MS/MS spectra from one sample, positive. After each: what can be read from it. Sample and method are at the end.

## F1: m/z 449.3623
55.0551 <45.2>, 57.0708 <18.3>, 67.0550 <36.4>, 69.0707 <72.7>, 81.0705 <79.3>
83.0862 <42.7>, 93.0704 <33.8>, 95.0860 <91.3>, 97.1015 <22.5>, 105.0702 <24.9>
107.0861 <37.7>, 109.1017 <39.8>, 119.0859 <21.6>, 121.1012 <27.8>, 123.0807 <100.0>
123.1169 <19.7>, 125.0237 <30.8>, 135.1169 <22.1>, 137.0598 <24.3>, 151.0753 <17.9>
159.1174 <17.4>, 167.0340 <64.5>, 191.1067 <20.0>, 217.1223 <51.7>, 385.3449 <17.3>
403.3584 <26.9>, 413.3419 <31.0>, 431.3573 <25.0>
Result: Composition C28H49O4+; not identified further. Confidence 0.98. Energy setting: 27.5.
Peak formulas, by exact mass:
  55.0551: C4H7+
  57.0708: C4H9+
  67.0550: C5H7+
  69.0707: C5H9+
  81.0705: C6H9+
  83.0862: C6H11+
  93.0704: C7H9+
  95.0860: C7H11+
  97.1015: C7H13+
  105.0702: C8H9+
  107.0861: C8H11+
  109.1017: C8H13+
  119.0859: C9H11+
  121.1012: C9H13+
  123.0807: C8H11O+
  123.1169: C9H15+
  125.0237: C6H5O3+
  135.1169: C10H15+
  137.0598: C8H9O2+
  151.0753: C9H11O2+
  159.1174: C12H15+
  167.0340: C8H7O4+
  191.1067: C12H15O2+
  217.1223: C14H17O2+
  403.3584: C27H47O2+ loss of CH2O2
  413.3419: C28H45O2+ loss of 2 H2O

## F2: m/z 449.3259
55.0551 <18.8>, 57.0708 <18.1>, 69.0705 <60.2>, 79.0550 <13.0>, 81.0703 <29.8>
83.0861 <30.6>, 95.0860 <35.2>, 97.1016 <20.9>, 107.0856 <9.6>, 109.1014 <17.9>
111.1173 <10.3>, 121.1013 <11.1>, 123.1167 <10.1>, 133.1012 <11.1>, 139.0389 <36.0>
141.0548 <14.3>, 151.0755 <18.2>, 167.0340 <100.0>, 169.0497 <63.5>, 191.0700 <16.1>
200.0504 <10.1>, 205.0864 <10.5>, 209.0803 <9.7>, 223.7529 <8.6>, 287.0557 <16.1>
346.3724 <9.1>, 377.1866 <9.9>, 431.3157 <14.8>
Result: Composition C27H45O5+; not identified further. Confidence 0.97. Energy setting: 27.5.
Peak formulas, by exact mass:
  55.0551: C4H7+
  57.0708: C4H9+
  69.0705: C5H9+
  79.0550: C6H7+
  81.0703: C6H9+
  83.0861: C6H11+
  95.0860: C7H11+
  97.1016: C7H13+
  107.0856: C8H11+
  109.1014: C8H13+
  111.1173: C8H15+
  121.1013: C9H13+
  123.1167: C9H15+
  133.1012: C10H13+
  139.0389: C7H7O3+
  141.0548: C7H9O3+
  151.0755: C9H11O2+
  167.0340: C8H7O4+
  169.0497: C8H9O4+
  191.0700: C11H11O3+
  205.0864: C12H13O3+
  209.0803: C11H13O4+
  431.3157: C27H43O4+ loss of H2O

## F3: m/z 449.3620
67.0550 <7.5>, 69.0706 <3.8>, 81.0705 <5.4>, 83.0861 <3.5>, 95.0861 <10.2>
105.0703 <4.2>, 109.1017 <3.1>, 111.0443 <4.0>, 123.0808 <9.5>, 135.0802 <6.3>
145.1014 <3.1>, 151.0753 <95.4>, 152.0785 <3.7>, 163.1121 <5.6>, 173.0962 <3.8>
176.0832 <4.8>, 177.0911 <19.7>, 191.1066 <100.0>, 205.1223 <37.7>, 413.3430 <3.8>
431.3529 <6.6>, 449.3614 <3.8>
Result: Composition C28H49O4+; not identified further. Class: Prenol lipids. Confidence 0.99. Energy setting: 27.5.
Peak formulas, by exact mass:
  67.0550: C5H7+
  81.0705: C6H9+
  95.0861: C7H11+
  105.0703: C8H9+
  111.0443: C6H7O2+
  123.0808: C8H11O+
  135.0802: C9H11O+
  151.0753: C9H11O2+
  163.1121: C11H15O+
  177.0911: C11H13O2+
  191.1066: C12H15O2+
  205.1223: C13H17O2+
  431.3529: C28H47O3+ loss of H2O
  449.3614: precursor

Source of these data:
Source given for the study: Ormosia hosiei
Mass spectrometer: Q Exactive
Title: Reference metabolome of Ormosia hosiei, several tissues, redundant spectra removed
